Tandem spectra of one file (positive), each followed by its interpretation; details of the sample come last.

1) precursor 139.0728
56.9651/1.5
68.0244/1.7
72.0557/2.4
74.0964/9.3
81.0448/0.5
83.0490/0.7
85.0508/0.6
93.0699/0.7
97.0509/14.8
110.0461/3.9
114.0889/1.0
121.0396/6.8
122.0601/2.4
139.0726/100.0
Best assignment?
The ion is C4H7N6+. Possibly formed in the source. Elutes at 16 s.

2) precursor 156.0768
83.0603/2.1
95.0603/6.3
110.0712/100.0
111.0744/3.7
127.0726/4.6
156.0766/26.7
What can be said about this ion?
C6H9N3O2, seen as [M+H]+; assigned to histidine, NC(Cc1c[nH]cn1)C(=O)O. Likely class: Carboxylic acids and derivatives. Elutes at 17 s.
Peaks: 95.0603: C5H7N2+; 110.0712: C5H8N3+ histidine immonium; 156.0766: precursor
Candidates for C6H9N3O2 [M+H]+, with the chance of each: histidine, NC(Cc1c[nH]cn1)C(=O)O (90%); something else (10%)

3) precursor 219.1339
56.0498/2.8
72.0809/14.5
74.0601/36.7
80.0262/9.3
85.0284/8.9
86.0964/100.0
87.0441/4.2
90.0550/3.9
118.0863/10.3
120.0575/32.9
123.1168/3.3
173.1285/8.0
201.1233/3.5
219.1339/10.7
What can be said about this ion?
C9H19N2O4+; most likely C9H18N2O4 as [M+H]+. No structure assigned. Likely class: Carboxylic acids and derivatives. Elutes at 21 s.
Peaks: 72.0809: C4H10N+; 74.0601: C3H8NO+; 85.0284: C4H5O2+; 86.0964: C5H12N+; 87.0441: C4H7O2+; 118.0863: C5H12NO2+; 120.0575: C8H8O+•; 173.1285: C8H17N2O2+; 219.1339: precursor
Candidates for C9H18N2O4 [M+H]+, with the chance of each: Leu-Ser, CC(C)CC(N)C(=O)NC(CO)C(=O)O (15%); isoleucylserine, CCC(C)C(N)C(=O)NC(CO)C(=O)O (7%); something else (78%)

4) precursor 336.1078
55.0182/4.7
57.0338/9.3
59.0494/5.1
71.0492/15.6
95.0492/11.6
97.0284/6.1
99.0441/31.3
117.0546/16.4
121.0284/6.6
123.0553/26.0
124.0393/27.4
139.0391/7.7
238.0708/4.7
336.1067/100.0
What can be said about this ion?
The ion is C16H18NO7+. Elutes at 26 s.
Peaks: 55.0182: C3H3O+; 57.0338: C3H5O+; 59.0494: C3H7O+; 71.0492: C4H7O+; 95.0492: C6H7O+; 97.0284: C5H5O2+; 99.0441: C5H7O2+; 117.0546: C5H9O3+; 121.0284: C7H5O2+; 124.0393: C6H6NO2+; 139.0391: C7H7O3+; 238.0708: C11H12NO5+; 336.1067: precursor

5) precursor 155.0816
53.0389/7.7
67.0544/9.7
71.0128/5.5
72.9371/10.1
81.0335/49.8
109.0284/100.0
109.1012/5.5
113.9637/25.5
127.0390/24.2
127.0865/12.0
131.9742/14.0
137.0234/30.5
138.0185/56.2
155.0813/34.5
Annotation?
The ion is C7H11N2O2+. Another ion of the same compound would help confirm this. Elutes at 35 s.
Peaks: 53.0389: C4H5+; 67.0544: C5H7+; 71.0128: C3H3O2+; 81.0335: C5H5O+; 109.0284: C6H5O2+; 127.0865: C6H11N2O+; 155.0813: precursor

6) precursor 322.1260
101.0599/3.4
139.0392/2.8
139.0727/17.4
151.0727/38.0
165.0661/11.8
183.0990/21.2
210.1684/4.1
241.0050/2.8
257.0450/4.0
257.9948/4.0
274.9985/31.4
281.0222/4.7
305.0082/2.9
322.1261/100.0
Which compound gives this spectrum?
The ion is C14H21NNaO6+. Another ion of the same compound would help confirm this. Elutes at 39 s.
Peaks: 101.0599: C5H9O2+; 139.0392: C7H7O3+; 139.0727: C6H12NaO2+; 151.0727: C7H12NaO2+; 183.0990: C8H16NaO3+; 322.1261: precursor

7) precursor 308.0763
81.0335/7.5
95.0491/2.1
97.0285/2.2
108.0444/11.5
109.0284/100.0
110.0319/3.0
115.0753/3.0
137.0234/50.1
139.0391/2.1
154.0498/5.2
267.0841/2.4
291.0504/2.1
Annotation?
The ion is C14H14NO7+. Elutes at 39 s.
Peaks: 81.0335: C5H5O+; 108.0444: C6H6NO+; 109.0284: C6H5O2+; 137.0234: C7H5O3+; 154.0498: C7H8NO3+

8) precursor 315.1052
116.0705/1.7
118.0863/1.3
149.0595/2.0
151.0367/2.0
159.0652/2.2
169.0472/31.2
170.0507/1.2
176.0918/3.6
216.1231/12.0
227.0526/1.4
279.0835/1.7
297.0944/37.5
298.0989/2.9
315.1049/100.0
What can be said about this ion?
The ion is C12H20NaO8+. Elutes at 45 s.
Peaks: 149.0595: C9H9O2+; 151.0367: C6H8NaO3+; 159.0652: C7H11O4+; 169.0472: C6H10NaO4+; 297.0944: C12H18NaO7+; 315.1049: precursor

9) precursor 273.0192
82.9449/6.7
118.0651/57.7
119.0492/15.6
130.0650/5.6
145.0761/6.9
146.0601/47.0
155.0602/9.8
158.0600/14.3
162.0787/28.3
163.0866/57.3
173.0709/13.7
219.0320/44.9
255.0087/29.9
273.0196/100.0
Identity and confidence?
The ion is C11H11Cl2N2O2+. Elutes at 65 s.
Peaks: 82.9449: CHCl2+; 118.0651: C8H8N+; 119.0492: C8H7O+; 130.0650: C9H8N+; 145.0761: C9H9N2+; 146.0601: C9H8NO+; 155.0602: C10H7N2+; 158.0600: C10H8NO+; 162.0787: C9H10N2O+•; 163.0866: C9H11N2O+; 173.0709: C10H9N2O+; 219.0320: C11H8ClN2O+; 255.0087: C11H9Cl2N2O+; 273.0196: precursor

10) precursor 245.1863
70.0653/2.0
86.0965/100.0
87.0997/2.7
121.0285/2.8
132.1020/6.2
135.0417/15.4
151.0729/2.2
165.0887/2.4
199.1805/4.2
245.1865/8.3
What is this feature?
C12H25N2O3+; most likely C12H24N2O3 as [M+H]+. No structure assigned. Likely class: Carboxylic acids and derivatives. Elutes at 119 s.
Peaks: 86.0965: C5H12N+; 132.1020: C6H14NO2+; 199.1805: C11H23N2O+; 245.1865: precursor
Candidates for C12H24N2O3 [M+H]+, with the chance of each: Isoleucylisoleucine, CCC(C)C(N)C(=O)NC(C(=O)O)C(C)CC (6%); Leucylleucine, CC(C)CC(N)C(=O)NC(CC(C)C)C(=O)O (5%); H-Leu-Ile-OH, CCC(C)C(NC(=O)C(N)CC(C)C)C(=O)O (5%); H-Ile-Leu-OH, CCC(C)C(N)C(=O)NC(CC(C)C)C(=O)O (4%); something else (80%)

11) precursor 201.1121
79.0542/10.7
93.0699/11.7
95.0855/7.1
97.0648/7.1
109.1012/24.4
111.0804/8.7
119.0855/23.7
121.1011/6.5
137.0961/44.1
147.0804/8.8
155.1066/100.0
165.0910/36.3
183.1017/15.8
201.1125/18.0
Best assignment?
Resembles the [M+H-H2O]+ spectrum of Sebacic acid (O=C(O)CCCCCCCCC(=O)O, m/z 185.1172); the precursor differs by +O. That gives C10H17O4+. Probably an extra oxygen (hydroxylated or oxidized form); the site is not known. The scaffold is a hypothesis. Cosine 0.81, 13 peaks. Elutes at 144 s.
Peaks: 79.0542: C6H7+; 93.0699: C7H9+; 95.0855: C7H11+; 97.0648: C6H9O+; 111.0804: C7H11O+; 119.0855: C9H11+; 121.1011: C9H13+; 137.0961: C9H13O+; 147.0804: C10H11O+; 155.1066: C9H15O2+; 165.0910: C10H13O2+; 183.1017: C10H15O3+; 201.1125: precursor

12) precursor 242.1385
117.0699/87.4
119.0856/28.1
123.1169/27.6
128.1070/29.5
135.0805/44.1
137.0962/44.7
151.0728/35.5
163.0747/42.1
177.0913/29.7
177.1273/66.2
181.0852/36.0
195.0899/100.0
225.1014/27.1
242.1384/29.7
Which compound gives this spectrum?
The ion is C12H20NO4+. Elutes at 162 s.
Peaks: 117.0699: C9H9+; 119.0856: C9H11+; 123.1169: C9H15+; 135.0805: C9H11O+; 137.0962: C9H13O+; 163.0747: C10H11O2+; 177.0913: C11H13O2+; 181.0852: C10H13O3+; 195.0899: C10H13NO3+•; 242.1384: precursor

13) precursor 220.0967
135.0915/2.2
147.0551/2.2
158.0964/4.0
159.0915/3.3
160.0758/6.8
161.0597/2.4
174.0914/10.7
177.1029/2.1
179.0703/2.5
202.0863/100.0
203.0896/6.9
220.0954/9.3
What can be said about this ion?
The ion is C12H14NO3+. Elutes at 163 s.
Peaks: 160.0758: C10H10NO+; 174.0914: C11H12NO+; 202.0863: C12H12NO2+; 220.0954: precursor

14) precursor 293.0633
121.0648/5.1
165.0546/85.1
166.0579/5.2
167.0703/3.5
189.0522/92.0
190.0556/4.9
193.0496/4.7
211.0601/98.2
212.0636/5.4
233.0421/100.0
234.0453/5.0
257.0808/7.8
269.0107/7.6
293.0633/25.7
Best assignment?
C12H14NaO7+; most likely C12H14O7 as [M+Na]+. No structure assigned. Elutes at 165 s.
Peaks: 121.0648: C8H9O+; 165.0546: C9H9O3+; 189.0522: C9H10NaO3+; 193.0496: C10H9O4+; 211.0601: C10H11O5+; 233.0421: C10H10NaO5+; 293.0633: precursor

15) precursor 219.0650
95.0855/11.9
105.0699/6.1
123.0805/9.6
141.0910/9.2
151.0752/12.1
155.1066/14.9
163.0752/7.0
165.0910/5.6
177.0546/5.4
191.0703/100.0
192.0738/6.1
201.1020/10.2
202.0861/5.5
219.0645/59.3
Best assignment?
The ion is C12H11O4+. Elutes at 188 s.
Peaks: 105.0699: C8H9+; 163.0752: C10H11O2+; 177.0546: C10H9O3+; 191.0703: C11H11O3+; 219.0645: precursor

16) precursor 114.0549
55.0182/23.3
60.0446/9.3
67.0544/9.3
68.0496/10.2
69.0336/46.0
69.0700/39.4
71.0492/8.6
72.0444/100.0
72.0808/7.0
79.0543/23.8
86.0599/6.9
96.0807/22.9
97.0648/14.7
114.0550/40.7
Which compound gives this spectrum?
The ion is C5H8NO2+. Elutes at 204 s.
Peaks: 55.0182: C3H3O+; 60.0446: C2H6NO+; 68.0496: C4H6N+; 69.0336: C4H5O+; 71.0492: C4H7O+; 72.0444: C3H6NO+; 86.0599: C4H8NO+; 114.0550: precursor

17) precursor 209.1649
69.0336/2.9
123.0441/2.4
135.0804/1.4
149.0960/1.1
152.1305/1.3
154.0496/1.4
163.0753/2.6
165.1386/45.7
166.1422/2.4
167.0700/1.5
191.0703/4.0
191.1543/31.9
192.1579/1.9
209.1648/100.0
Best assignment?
C12H21N2O+; most likely C12H20N2O as [M+H]+. No structure assigned. Elutes at 211 s.
Peaks: 69.0336: C4H5O+; 165.1386: C10H17N2+; 191.1543: C12H19N2+; 209.1648: precursor

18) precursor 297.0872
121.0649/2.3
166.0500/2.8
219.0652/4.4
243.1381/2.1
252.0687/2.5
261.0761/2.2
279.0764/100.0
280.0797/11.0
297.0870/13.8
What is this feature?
C16H13N2O4+; most likely C16H12N2O4 as [M+H]+. No structure assigned. Elutes at 213 s.
Peaks: 219.0652: C12H11O4+; 279.0764: C16H11N2O3+; 297.0870: precursor
Candidates for C16H12N2O4 [M+H]+, with the chance of each: 3-hydroxy-3-(3-hydroxy-2-oxo-1H-indol-3-yl)-1H-indol-2-one, O=C1Nc2ccccc2C1(O)C1(O)C(=O)Nc2ccccc21 (13%); something else (87%)

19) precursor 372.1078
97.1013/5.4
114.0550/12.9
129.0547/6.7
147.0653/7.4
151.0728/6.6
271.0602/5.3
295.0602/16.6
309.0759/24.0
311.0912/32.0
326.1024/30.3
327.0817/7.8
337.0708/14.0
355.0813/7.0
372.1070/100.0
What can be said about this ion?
The ion is C19H18NO7+. Elutes at 214 s.
Peaks: 114.0550: C5H8NO2+; 129.0547: C6H9O3+; 147.0653: C6H11O4+; 271.0602: C15H11O5+; 295.0602: C17H11O5+; 309.0759: C18H13O5+; 311.0912: C18H15O5+; 326.1024: C18H16NO5+; 337.0708: C19H13O6+; 355.0813: C19H15O7+; 372.1070: precursor

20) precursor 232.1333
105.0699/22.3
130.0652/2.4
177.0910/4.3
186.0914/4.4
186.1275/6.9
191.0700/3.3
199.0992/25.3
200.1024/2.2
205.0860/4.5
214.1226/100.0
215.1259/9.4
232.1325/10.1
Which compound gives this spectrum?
C14H18NO2+; most likely C14H17NO2 as [M+H]+. No structure assigned. Elutes at 229 s.
Peaks: 105.0699: C8H9+; 177.0910: C11H13O2+; 186.0914: C12H12NO+; 186.1275: C13H16N+; 199.0992: C13H13NO+•; 214.1226: C14H16NO+; 232.1325: precursor

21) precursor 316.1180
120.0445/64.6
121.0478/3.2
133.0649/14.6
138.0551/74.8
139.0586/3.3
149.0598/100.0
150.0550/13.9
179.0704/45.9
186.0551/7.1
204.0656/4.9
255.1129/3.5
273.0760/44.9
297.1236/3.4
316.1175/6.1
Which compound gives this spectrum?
C17H18NO5+; most likely C17H17NO5 as [M+H]+. No structure assigned. Elutes at 252 s.
Peaks: 120.0445: C7H6NO+; 133.0649: C9H9O+; 138.0551: C7H8NO2+; 149.0598: C9H9O2+; 150.0550: C8H8NO2+; 179.0704: C10H11O3+; 186.0551: C11H8NO2+; 204.0656: C11H10NO3+; 273.0760: C15H13O5+; 316.1175: precursor

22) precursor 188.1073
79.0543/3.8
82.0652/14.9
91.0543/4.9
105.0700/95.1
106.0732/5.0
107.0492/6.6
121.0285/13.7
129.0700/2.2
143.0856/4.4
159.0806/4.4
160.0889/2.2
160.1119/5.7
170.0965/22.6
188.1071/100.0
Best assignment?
The ion is C12H14NO+. Elutes at 252 s.
Peaks: 79.0543: C6H7+; 82.0652: C5H8N+; 91.0543: C7H7+; 105.0700: C8H9+; 107.0492: C7H7O+; 143.0856: C11H11+; 159.0806: C11H11O+; 160.1119: C11H14N+; 170.0965: C12H12N+; 188.1071: precursor

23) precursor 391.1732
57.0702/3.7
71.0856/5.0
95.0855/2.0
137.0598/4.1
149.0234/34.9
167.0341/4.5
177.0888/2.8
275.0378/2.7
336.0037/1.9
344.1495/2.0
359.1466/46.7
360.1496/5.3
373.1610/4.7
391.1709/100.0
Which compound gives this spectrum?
C19H28NaO7+; most likely C19H28O7 as [M+Na]+. No structure assigned. Elutes at 258 s.
Peaks: 57.0702: C4H9+; 71.0856: C5H11+; 95.0855: C7H11+; 137.0598: C8H9O2+; 149.0234: C8H5O3+; 167.0341: C8H7O4+; 177.0888: C9H14NaO2+; 359.1466: C18H24NaO6+; 373.1610: C19H26NaO6+; 391.1709: precursor

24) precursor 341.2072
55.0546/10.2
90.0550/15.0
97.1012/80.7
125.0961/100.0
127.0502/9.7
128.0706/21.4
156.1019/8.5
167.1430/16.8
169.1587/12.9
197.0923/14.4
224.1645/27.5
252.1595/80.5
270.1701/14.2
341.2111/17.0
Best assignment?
Ion formula probably C17H29N2O5+. Elutes at 284 s.
Peaks: 55.0546: C4H7+; 90.0550: C3H8NO2+; 97.1012: C7H13+; 125.0961: C8H13O+; 127.0502: C5H7N2O2+; 128.0706: C6H10NO2+; 156.1019: C8H14NO2+; 167.1430: C11H19O+; 169.1587: C11H21O+; 197.0923: C9H13N2O3+; 224.1645: C13H22NO2+; 252.1595: C14H22NO3+; 270.1701: C14H24NO4+; 341.2111: precursor

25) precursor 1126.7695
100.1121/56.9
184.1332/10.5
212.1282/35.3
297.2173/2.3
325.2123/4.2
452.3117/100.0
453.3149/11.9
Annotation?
The ion is C56H104N9O14+. Another ion of the same compound would help confirm this. Elutes at 290 s.
Peaks: 100.1121: C6H14N+; 184.1332: C10H18NO2+; 212.1282: C11H18NO3+; 325.2123: C17H29N2O4+; 452.3117: C24H42N3O5+

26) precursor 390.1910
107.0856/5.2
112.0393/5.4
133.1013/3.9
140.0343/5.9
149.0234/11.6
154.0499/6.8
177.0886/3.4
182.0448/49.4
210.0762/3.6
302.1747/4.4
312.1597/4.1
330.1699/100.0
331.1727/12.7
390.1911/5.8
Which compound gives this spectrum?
C21H28NO6+; most likely C21H27NO6 as [M+H]+. No structure assigned. Elutes at 293 s.
Peaks: 107.0856: C8H11+; 112.0393: C5H6NO2+; 140.0343: C6H6NO3+; 149.0234: C8H5O3+; 154.0499: C7H8NO3+; 182.0448: C8H8NO4+; 302.1747: C18H24NO3+; 312.1597: C19H22NO3+; 330.1699: C19H24NO4+; 390.1911: precursor

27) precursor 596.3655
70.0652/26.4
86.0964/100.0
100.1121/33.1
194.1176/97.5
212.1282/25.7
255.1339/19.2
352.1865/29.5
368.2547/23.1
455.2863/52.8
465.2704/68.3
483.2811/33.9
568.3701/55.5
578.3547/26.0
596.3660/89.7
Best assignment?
C29H50N5O8+; most likely C29H49N5O8 as [M+H]+. No structure assigned. Likely class: Peptidomimetics. Elutes at 303 s.
Peaks: 70.0652: C4H8N+; 86.0964: C5H12N+; 100.1121: C6H14N+; 194.1176: C11H16NO2+; 212.1282: C11H18NO3+; 255.1339: C12H19N2O4+; 352.1865: C17H26N3O5+; 368.2547: C19H34N3O4+; 455.2863: C22H39N4O6+; 465.2704: C23H37N4O6+; 483.2811: C23H39N4O7+; 568.3701: C28H50N5O7+; 578.3547: C29H48N5O7+; 596.3660: precursor
Candidates for C29H49N5O8 [M+H]+, with the chance of each: CCC(C)C1NC(=O)C2CCCN2C(=O)C(CC(C)C)OC(=O)CCNC(=O)C(CO)NC(=O)C(C(C)C)N(C)C1=O (in silico) (7%); CCC(C)C1NC(=O)C2CCCN2C(=O)C(C(C)CC)OC(=O)CCNC(=O)C(CO)NC(=O)C(C(C)C)N(C)C1=O (in silico) (5%); something else (88%)

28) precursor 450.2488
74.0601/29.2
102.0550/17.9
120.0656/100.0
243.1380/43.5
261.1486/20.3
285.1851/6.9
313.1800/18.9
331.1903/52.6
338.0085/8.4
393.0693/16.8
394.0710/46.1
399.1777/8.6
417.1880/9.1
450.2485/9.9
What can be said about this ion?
C24H36NO7+; most likely C24H35NO7 as [M+H]+. No structure assigned. Elutes at 307 s.
Peaks: 74.0601: C3H8NO+; 102.0550: C4H8NO2+; 120.0656: C4H10NO3+; 243.1380: C16H19O2+; 261.1486: C16H21O3+; 285.1851: C19H25O2+; 313.1800: C20H25O3+; 331.1903: C20H27O4+; 450.2485: precursor

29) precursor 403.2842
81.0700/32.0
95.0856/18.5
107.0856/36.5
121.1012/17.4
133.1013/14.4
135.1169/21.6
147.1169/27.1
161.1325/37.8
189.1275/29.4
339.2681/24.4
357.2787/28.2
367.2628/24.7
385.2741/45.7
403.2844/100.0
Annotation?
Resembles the [M+H-H2O]+ spectrum of Methyl Deoxycholate (COC(=O)CCC(C)C1CCC2C3CCC4CC(O)CCC4(C)C3CC(O)C12C, m/z 389.3050); the precursor differs by +O -H2. That gives C25H39O4+. The formula is firmer than the structure. Elutes at 312 s.
Peaks: 81.0700: C6H9+; 95.0856: C7H11+; 107.0856: C8H11+; 121.1012: C9H13+; 133.1013: C10H13+; 135.1169: C10H15+; 147.1169: C11H15+; 161.1325: C12H17+; 189.1275: C13H17O+; 339.2681: C24H35O+; 357.2787: C24H37O2+; 385.2741: C25H37O3+; 403.2844: precursor

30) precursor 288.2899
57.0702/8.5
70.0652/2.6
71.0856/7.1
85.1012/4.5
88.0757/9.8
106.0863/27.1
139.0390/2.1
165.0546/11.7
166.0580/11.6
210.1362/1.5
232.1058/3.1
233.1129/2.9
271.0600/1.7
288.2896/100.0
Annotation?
The ion is C17H38NO2+. Elutes at 317 s.
Peaks: 57.0702: C4H9+; 70.0652: C4H8N+; 71.0856: C5H11+; 85.1012: C6H13+; 88.0757: C4H10NO+; 106.0863: C4H12NO2+; 288.2896: precursor
Candidates for C17H34O2 [M+NH4]+, with the chance of each: Methyl hexadecanoate, CCCCCCCCCCCCCCCC(=O)OC (30%); FA 17:0, CCCCCCCCCCCCCCCCC(=O)O (9%); something else (61%)

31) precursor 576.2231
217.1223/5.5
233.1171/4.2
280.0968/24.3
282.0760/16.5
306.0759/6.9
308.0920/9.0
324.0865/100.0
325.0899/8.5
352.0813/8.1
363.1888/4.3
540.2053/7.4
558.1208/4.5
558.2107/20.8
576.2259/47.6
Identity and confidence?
C32H34NO9+; most likely C32H33NO9 as [M+H]+. No structure assigned. Elutes at 325 s.
Peaks: 217.1223: C14H17O2+; 233.1171: C14H17O3+; 280.0968: C17H14NO3+; 282.0760: C16H12NO4+; 306.0759: C18H12NO4+; 308.0920: C18H14NO4+; 324.0865: C18H14NO5+; 352.0813: C19H14NO6+; 558.2107: C32H32NO8+; 576.2259: precursor

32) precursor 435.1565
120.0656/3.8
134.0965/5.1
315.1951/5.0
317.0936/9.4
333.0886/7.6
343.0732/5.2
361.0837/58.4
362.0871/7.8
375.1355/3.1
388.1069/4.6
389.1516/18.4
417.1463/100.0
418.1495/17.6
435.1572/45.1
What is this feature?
C23H28ClO6+; most likely C23H27ClO6 as [M+H]+. No structure assigned. Elutes at 335 s.
Peaks: 315.1951: C20H27O3+; 317.0936: C18H18ClO3+; 333.0886: C18H18ClO4+; 361.0837: C19H18ClO5+; 389.1516: C22H26ClO4+; 417.1463: C23H26ClO5+; 435.1572: precursor
Candidates for C23H27ClO6 [M+H]+, with the chance of each: chaetomugilin D, CCC(C)C=CC1=CC2=C(Cl)C(=O)C3(C)OC4(O)C(C)C(C)OC(=O)C4C3C2=CO1 (8%); CCC(C)C=CC1=CC2=C(Cl)C(=O)C3OC4(O)C(C)C(C)OC(=O)C4(C)C3C2=CO1 (3%); something else (89%)

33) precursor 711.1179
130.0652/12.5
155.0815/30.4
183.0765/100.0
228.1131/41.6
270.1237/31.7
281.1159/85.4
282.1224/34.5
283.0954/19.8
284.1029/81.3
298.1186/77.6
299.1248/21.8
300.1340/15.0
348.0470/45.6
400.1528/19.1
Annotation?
The ion is C21H29N8O16P2+. Elutes at 339 s.
Peaks: 183.0765: C8H11N2O3+

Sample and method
Acquired on: Q Exactive
Study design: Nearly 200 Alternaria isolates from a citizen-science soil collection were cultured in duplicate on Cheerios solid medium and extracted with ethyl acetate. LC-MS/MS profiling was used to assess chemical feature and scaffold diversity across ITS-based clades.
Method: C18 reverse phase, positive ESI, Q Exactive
Run type: pooled QC
Title: Chemical and Genetic Fungal Diversity
